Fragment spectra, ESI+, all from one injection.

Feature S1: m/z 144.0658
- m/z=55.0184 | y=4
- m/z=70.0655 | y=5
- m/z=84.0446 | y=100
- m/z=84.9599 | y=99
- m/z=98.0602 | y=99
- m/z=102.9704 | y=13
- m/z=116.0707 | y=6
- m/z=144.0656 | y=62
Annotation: Ion formula C6H10NO3+; adduct and structure open. RT = 57 s.
Peak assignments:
- 70.0655: C4H8N+ (loss of C2H2O3)
- 84.0446: C4H6NO+ (loss of C2H4O2)
- 98.0602: C5H8NO+ (loss of CH2O2)
- 116.0707: C5H10NO2+ (loss of CO)
- 144.0656: C6H10NO3+ precursor

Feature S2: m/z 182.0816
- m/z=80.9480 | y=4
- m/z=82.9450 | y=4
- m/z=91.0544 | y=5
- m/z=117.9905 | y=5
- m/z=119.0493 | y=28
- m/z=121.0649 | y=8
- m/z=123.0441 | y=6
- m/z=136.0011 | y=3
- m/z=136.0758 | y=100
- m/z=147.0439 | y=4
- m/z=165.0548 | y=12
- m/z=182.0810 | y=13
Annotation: Neutral formula C9H11NO3 ([M+H]+); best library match Tyrosine, SMILES O=C(O)C(N)Cc1ccc(O)cc1. Ambiguous: o-Tyrosine (NC(Cc1ccccc1O)C(=O)O) fits too. Class: Carboxylic acids and derivatives. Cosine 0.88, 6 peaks. RT = 61 s.
Peak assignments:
- 91.0544: C7H7+ (loss of C2H5NO3)
- 119.0493: C8H7O+ (loss of CH5NO2)
- 123.0441: C7H7O2+ (loss of C2H5NO)
- 136.0758: C8H10NO+ (loss of CH2O2)
- 147.0439: C9H7O2+ (loss of H2O + NH3)
- 165.0548: C9H9O3+ (loss of NH3)
- 182.0810: C9H12NO3+ precursor

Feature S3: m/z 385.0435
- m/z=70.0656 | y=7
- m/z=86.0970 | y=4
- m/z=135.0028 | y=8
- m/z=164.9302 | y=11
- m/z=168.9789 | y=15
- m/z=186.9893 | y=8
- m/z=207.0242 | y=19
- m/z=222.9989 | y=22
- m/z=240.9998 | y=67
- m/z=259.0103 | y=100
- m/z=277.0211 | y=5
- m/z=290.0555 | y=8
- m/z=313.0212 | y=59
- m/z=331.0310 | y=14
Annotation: Not annotated. RT = 65 s

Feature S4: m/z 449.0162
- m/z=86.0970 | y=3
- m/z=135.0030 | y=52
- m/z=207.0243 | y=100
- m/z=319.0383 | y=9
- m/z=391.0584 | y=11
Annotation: Not annotated. RT = 66 s

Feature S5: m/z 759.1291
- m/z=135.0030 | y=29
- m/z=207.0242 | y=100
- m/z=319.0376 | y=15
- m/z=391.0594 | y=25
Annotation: No annotation. RT = 67 s

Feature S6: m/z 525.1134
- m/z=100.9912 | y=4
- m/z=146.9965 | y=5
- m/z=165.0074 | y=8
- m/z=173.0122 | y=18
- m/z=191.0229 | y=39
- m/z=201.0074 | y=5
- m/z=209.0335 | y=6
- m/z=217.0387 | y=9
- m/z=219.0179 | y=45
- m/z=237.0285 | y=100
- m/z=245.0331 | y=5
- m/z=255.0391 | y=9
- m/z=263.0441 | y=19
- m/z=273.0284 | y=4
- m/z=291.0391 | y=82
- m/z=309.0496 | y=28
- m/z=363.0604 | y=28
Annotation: No annotation. RT = 68 s

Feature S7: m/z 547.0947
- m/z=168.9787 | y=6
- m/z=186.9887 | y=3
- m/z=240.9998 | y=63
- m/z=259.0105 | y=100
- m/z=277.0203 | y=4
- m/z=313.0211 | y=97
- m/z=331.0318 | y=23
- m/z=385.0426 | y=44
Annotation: Unknown. RT = 68 s

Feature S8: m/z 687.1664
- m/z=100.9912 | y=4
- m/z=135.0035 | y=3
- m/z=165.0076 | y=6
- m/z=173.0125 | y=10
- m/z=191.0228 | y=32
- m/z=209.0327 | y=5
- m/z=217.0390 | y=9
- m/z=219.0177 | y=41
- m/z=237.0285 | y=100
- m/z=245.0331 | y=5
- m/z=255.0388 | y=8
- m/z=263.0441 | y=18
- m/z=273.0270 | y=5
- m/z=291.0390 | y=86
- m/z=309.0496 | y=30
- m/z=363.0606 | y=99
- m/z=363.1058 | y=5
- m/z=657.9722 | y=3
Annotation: Not annotated. RT = 69 s

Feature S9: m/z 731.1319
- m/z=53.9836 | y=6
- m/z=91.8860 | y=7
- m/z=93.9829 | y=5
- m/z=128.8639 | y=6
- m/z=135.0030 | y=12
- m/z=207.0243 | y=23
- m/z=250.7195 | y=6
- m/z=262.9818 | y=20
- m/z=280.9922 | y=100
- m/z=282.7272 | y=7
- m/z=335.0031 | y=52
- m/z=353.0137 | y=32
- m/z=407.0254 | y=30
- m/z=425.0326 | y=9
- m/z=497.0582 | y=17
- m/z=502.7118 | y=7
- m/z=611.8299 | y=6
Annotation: Unknown. RT = 70 s

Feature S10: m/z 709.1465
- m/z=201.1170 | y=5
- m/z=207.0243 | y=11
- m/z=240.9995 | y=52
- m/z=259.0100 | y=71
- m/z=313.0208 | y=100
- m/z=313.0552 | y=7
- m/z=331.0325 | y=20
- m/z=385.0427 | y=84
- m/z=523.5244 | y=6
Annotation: Unassigned. RT = 70 s

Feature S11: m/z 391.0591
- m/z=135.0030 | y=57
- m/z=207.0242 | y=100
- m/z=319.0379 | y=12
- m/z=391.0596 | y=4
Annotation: No annotation. RT = 70 s

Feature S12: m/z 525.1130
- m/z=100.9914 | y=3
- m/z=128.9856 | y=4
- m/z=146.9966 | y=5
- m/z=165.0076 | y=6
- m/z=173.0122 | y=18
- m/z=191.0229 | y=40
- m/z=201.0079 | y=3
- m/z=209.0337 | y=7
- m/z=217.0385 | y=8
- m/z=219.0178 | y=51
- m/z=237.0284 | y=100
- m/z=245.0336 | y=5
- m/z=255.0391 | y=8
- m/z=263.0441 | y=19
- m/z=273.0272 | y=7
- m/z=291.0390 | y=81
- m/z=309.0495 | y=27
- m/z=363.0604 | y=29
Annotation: Unassigned. RT = 73 s

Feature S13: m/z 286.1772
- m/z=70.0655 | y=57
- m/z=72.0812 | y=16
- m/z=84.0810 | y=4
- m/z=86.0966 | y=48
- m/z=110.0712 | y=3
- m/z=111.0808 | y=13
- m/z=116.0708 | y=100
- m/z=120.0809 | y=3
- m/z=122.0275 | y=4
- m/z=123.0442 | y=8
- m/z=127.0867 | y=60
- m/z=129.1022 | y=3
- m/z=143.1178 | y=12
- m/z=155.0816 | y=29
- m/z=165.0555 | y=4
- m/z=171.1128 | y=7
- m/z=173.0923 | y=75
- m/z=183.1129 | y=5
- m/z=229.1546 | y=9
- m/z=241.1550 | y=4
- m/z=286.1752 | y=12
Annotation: Level 3: related to the [M+H]+ ion of diprotin A, CCC(C)C(N)C(=O)N1CCCC1C(=O)NC(C(=O)O)C(C)CC, with -C4H8 (-56.0626 Da). 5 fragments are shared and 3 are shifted. Ion C13H24N3O4+, neutral C13H23N3O4. The scaffold is a hypothesis. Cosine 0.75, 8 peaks. RT = 75 s.
Peak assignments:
- 70.0655: C4H8N+
- 72.0812: C4H10N+
- 84.0810: C5H10N+
- 86.0966: C5H12N+
- 116.0708: C5H10NO2+ (loss of C8H14N2O2)
- 127.0867: C6H11N2O+ (loss of C7H13NO3)
- 129.1022: C6H13N2O+ (loss of C7H11NO3)
- 155.0816: C7H11N2O2+ (loss of C6H13NO2)
- 173.0923: C7H13N2O3+ (loss of C6H11NO)
- 229.1546: C11H21N2O3+ (loss of C2H3NO)
- 286.1752: C13H24N3O4+ precursor

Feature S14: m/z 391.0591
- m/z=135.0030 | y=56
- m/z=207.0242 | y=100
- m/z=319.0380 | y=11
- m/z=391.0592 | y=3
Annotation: Unknown. RT = 76 s

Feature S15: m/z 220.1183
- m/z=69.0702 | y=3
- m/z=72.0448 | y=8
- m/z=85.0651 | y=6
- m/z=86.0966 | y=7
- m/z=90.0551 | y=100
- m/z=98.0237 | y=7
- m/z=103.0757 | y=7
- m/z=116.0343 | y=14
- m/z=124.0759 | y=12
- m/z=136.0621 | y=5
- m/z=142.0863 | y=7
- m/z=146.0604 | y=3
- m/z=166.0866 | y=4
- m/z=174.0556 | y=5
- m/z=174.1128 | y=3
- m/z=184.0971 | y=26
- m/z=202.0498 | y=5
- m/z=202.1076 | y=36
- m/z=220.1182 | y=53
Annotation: [M+H]+, C9H17NO5, CC(C)(CO)C(O)C(=O)NCCC(=O)O, pantothenic acid [level 2]. (Organooxygen compounds). RT = 76 s.
Peak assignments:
- 69.0702: C5H9+ (loss of C4H9NO5)
- 72.0448: C3H6NO+ (loss of C6H12O4)
- 85.0651: C5H9O+ (loss of C4H9NO4)
- 86.0966: C5H12N+ (loss of C4H6O5)
- 90.0551: C3H8NO2+ (loss of C6H10O3)
- 98.0237: C4H4NO2+ (loss of C5H14O3)
- 103.0757: C5H11O2+ from *C(O)C(C)(C)CO
- 116.0343: C4H6NO3+ from *C(=O)NCCC(=O)O
- 124.0759: C7H10NO+ (loss of C2H8O4)
- 142.0863: C7H12NO2+ (loss of C2H6O3)
- 166.0866: C9H12NO2+ (loss of 3 H2O)
- 174.1128: C8H16NO3+ (loss of CH2O2)
- 184.0971: C9H14NO3+ (loss of 2 H2O)
- 202.1076: C9H16NO4+ (loss of H2O)
- 220.1182: C9H18NO5+ precursor

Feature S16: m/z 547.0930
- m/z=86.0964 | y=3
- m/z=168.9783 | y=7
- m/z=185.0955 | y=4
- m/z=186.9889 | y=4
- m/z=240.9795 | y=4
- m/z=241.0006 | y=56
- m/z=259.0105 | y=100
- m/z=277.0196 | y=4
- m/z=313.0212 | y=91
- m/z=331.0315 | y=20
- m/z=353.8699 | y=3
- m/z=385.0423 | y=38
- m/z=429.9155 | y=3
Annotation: No annotation. RT = 76 s

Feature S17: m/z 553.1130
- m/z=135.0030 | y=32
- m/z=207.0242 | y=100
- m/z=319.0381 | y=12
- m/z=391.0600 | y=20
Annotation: No annotation. RT = 77 s

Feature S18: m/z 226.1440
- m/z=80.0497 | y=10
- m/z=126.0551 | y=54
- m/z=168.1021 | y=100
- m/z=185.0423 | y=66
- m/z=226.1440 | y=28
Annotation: Ion formula C12H20NO3+; adduct and structure open. RT = 78 s.
Peak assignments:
- 80.0497: C5H6N+ (loss of C7H14O3)
- 126.0551: C6H8NO2+ (loss of C6H12O)
- 168.1021: C9H14NO2+ (loss of C3H6O)
- 226.1440: C12H20NO3+ precursor

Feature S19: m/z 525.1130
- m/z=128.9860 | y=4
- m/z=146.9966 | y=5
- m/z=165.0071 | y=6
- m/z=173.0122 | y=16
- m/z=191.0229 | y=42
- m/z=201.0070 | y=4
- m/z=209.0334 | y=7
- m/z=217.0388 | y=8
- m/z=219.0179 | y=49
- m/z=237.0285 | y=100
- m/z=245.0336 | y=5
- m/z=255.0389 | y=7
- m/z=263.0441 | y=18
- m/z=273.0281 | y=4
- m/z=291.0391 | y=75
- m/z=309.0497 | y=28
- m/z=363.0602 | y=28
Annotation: Not annotated. RT = 79 s

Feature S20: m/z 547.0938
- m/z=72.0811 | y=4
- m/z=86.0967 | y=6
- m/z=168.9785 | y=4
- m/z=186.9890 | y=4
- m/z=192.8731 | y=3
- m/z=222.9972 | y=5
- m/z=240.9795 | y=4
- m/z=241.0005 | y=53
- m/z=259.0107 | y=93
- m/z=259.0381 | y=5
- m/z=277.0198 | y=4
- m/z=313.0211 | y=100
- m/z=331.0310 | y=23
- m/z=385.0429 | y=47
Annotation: Not annotated. RT = 79 s

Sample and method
Instrument: Q Exactive
Sample: extract: methanol-water 1:1; method: reverse phase C18, positive ESI, Q Exactive; material: Pickles
Project: Burger ingredients common human diet
Keywords: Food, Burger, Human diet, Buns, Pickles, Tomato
